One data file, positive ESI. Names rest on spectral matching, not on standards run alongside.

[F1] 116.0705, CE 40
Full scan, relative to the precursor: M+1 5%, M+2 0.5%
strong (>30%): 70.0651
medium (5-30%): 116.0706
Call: Ion formula C5H10NO2+; adduct and structure open. May be an in-source fragment. RT 17.0 min.
Peak formulas, by exact mass: 116.0706 C5H10NO2+ (precursor) | 70.0651 C4H8N+ loss of CH2O2

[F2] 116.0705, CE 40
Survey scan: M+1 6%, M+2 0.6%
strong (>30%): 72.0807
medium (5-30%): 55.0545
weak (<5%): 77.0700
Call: Ion formula C5H10NO2+; adduct and structure open. May be an in-source fragment. RT 17.0 min.
Peak formulas, by exact mass: 72.0807 C4H10N+ loss of CO2 | 55.0545 C4H7+ loss of CH3NO2

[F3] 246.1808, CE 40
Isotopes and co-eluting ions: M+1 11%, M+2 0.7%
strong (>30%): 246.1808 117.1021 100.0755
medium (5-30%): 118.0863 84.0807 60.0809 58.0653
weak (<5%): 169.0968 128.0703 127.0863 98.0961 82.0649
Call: Likely formula C11H24N3O3 ([M]+, ion C11H24N3O3+). Likely class: Carboxylic acids and derivatives. RT 17.1 min.
Peak formulas, by exact mass: 246.1808 C11H24N3O3+ (precursor) | 118.0863 C5H12NO2+ | 117.1021 C5H13N2O+ | 100.0755 C5H10NO+ | 84.0807 C5H10N+ | 60.0809 C3H10N+ | 58.0653 C3H8N+
Candidates for C11H24N3O3 [M]+, with the chance of each: 0.22 C[N+](C)(C)CC(=O)NCCCCC(N)C(=O)O | 0.12 C[N+](C)(C)CC(=O)NC(CCCCN)C(=O)O (in silico) | 0.66 not listed

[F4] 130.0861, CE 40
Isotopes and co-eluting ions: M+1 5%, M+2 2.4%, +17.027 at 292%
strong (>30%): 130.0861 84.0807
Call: Likely formula C6H11NO2 ([M+H]+, ion C6H12NO2+). Likely class: Carboxylic acids and derivatives. RT 17.1 min.
Peak formulas, by exact mass: 130.0861 C6H12NO2+ (precursor) | 84.0807 C5H10N+ loss of CH2O2
Candidates for C6H11NO2 [M+H]+, with the chance of each: 0.30 Pipecolic acid, O=C(O)C1CCCCN1 | 0.70 not listed

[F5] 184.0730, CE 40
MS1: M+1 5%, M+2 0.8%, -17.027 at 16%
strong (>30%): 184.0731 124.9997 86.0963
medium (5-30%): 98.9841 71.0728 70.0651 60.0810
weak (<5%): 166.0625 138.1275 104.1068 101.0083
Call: Ion formula C5H15NO4P+; adduct and structure open. RT 17.1 min.
Peak formulas, by exact mass: 184.0731 C5H15NO4P+ (precursor) | 124.9997 C2H6O4P+ loss of C3H9N | 98.9841 H4O4P+ loss of C5H11N | 86.0963 C5H12N+ loss of H3PO4 | 70.0651 C4H8N+ | 60.0810 C3H10N+

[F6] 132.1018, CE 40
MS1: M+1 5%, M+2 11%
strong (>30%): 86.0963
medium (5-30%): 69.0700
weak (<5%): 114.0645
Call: Likely formula C6H13NO2 ([M+H]+, ion C6H14NO2+). Likely class: Carboxylic acids and derivatives. RT 17.2 min.
Peak formulas, by exact mass: 86.0963 C5H12N+ loss of CH2O2 | 69.0700 C5H9+ loss of CH5NO2
Candidates for C6H13NO2 [M+H]+, with the chance of each: 0.23 Isoleucine, CCC(C)C(N)C(=O)O | 0.12 Leucine, CC(C)CC(N)C(=O)O | 0.04 Norleucine, CCCCC(N)C(=O)O | 0.61 not listed

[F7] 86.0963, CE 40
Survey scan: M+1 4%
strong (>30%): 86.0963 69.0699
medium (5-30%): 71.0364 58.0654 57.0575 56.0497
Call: Ion formula C5H12N+; adduct and structure open. RT 17.2 min.
Peak formulas, by exact mass: 86.0963 C5H12N+ (precursor) | 69.0699 C5H9+ loss of NH3 | 58.0654 C3H8N+ loss of C2H4 | 56.0497 C3H6N+ loss of C2H6

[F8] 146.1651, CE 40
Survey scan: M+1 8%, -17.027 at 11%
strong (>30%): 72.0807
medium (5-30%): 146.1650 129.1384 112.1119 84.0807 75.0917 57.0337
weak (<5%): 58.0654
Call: Level 2: spermidine | C7H19N3 | [M+H]+ | NCCCCNCCCN. Compound class: Organic nitrogen compounds / Organonitrogen compounds. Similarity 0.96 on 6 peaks. RT 17.2 min.
Peak formulas, by exact mass: 146.1650 C7H20N3+ (precursor) | 129.1384 C7H17N2+ loss of NH3 | 75.0917 C3H11N2+ loss of C4H9N | 72.0807 C4H10N+ (piece *CCCCN) | 58.0654 C3H8N+ loss of C4H12N2

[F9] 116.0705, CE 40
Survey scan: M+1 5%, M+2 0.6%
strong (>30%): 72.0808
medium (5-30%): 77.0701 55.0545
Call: Ion formula C5H10NO2+; adduct and structure open. May be an in-source fragment. RT 17.2 min.
Peak formulas, by exact mass: 72.0808 C4H10N+ loss of CO2 | 55.0545 C4H7+ loss of CH3NO2

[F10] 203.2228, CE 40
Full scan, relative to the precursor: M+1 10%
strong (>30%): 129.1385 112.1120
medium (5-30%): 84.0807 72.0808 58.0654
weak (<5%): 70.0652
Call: [M+H]+ of Spermine (C10H26N4); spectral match. NCCCNCCCCNCCCN. Belongs to Organic nitrogen compounds > Organonitrogen compounds. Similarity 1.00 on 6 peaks. RT 17.3 min.
Peak formulas, by exact mass: 129.1385 C7H17N2+ (piece *CCCCNCCCN) | 84.0807 C5H10N+ | 72.0808 C4H10N+ | 70.0652 C4H8N+ | 58.0654 C3H8N+

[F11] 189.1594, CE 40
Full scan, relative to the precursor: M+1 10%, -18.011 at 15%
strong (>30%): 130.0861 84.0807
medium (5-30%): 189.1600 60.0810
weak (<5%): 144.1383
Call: Ion formula C9H21N2O2+; adduct and structure open. Likely class: Carboxylic acids and derivatives. RT 17.3 min.
Peak formulas, by exact mass: 189.1600 C9H21N2O2+ (precursor) | 130.0861 C6H12NO2+ loss of C3H9N | 84.0807 C5H10N+ | 60.0810 C3H10N+

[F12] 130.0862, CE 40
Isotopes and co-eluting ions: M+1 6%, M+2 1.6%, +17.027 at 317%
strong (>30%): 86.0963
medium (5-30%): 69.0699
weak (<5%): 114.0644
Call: Ion formula C6H12NO2+; adduct and structure open. May be an in-source fragment. RT 17.3 min.
Peak formulas, by exact mass: 86.0963 C5H12N+ loss of CO2 | 69.0699 C5H9+ loss of CH3NO2

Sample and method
Sample origin: Mus musculus
Mass spectrometer: Thermo Q Exactive Orbitrap
Extract: 80% methanol
Strain: Rx-GFP knock-in EB5 embryonic stem cell line
Treatment: none (no isotopic labeling)
Genotype: wild type
Material: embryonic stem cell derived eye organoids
Sample metadata: chromatography: HILIC; XBridge BEH Amide (100 x 3.0mm, 3.5um)
Title: Natural abundance of isotopic metabolite detection in mouse eye orgnaoids.
